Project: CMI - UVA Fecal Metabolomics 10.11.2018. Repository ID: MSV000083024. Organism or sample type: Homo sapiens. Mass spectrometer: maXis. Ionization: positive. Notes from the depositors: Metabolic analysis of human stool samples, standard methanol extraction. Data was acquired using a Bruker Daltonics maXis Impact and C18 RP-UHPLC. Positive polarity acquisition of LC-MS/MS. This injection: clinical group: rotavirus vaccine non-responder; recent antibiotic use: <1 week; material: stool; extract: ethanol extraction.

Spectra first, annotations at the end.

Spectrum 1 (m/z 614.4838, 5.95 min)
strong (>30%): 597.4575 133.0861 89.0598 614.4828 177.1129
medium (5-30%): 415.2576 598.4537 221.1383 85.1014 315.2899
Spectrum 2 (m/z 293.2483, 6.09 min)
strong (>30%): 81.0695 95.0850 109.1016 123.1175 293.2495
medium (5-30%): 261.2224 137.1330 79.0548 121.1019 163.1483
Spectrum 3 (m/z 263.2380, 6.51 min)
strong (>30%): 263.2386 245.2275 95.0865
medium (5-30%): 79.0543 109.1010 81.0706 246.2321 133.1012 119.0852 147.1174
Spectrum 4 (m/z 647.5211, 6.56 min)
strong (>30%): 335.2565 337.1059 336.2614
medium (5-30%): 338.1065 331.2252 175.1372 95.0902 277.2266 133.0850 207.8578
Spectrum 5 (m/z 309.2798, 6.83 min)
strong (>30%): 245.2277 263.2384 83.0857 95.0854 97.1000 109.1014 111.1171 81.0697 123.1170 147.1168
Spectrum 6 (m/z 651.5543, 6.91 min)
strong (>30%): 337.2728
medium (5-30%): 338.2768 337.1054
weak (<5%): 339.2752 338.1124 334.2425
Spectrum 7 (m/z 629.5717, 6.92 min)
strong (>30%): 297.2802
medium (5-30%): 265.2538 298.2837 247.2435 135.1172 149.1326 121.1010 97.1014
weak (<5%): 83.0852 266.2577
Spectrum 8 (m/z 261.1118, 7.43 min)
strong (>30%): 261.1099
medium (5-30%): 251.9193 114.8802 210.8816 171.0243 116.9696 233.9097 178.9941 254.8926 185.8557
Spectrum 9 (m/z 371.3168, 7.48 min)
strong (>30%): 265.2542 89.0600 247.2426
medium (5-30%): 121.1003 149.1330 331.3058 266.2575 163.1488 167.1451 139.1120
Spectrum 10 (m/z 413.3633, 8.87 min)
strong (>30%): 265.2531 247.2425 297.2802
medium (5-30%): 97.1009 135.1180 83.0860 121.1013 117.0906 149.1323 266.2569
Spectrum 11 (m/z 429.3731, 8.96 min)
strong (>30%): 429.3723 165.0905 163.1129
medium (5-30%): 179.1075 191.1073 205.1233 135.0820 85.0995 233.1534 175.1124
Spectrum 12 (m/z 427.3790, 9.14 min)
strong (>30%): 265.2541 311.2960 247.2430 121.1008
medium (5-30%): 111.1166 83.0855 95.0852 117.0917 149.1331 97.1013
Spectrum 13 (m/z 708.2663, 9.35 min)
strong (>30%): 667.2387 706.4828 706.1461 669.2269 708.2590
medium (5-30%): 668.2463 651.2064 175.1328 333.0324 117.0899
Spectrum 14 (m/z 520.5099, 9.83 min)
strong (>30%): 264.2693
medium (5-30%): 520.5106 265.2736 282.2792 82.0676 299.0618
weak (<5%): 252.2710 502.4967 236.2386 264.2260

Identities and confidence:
1 (614.4838): The ion is C31H68NO10+.
2 (293.2483): Ion C19H33O2+, likely [M+H]+ of C19H32O2; structure open.
3 (263.2380): The ion is C18H31O+. Likely class: Fatty Acyls. May be an in-source fragment.
4 (647.5211): The ion is C38H72NaO6+. Confidence 0.94.
5 (309.2798): Ion C20H37O2+, likely [M+H]+ of C20H36O2; structure open. Confidence 0.95.
6 (651.5543): The ion is C38H76NaO6+. Likely class: Fatty Acyls.
7 (629.5717): The ion is C38H77O6+.
8 (261.1118): No annotation.
9 (371.3168): The ion is C22H43O4+.
10 (413.3633): Assigned ions: 297.2802 C19H37O2+, 265.2531 C18H33O+. Ion C25H49O4+, likely [M+H]+ of C25H48O4; structure open. Likely class: Fatty Acyls. Confidence 0.91.
Possible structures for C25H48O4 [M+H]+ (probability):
5% CCCCCCC(CCCCCCCCCCC(=O)OC)OC(=O)CCCCC (in silico)
5% CCCCCCCCCC(CCCCCCCC(=O)OC)OC(=O)CCCCC (in silico)
3% CCCCCCCCCCC(CCCCCCC(=O)OC)OC(=O)CCCCC (in silico)
87% something else
11 (429.3731): The ion is C29H49O2+. Confidence 0.95.
12 (427.3790): Ion C26H51O4+, likely [M+H]+ of C26H50O4; structure open. Likely class: Fatty Acyls.
13 (708.2663): Unassigned.
14 (520.5099): The ion is C34H66NO2+. Confidence 1.00.
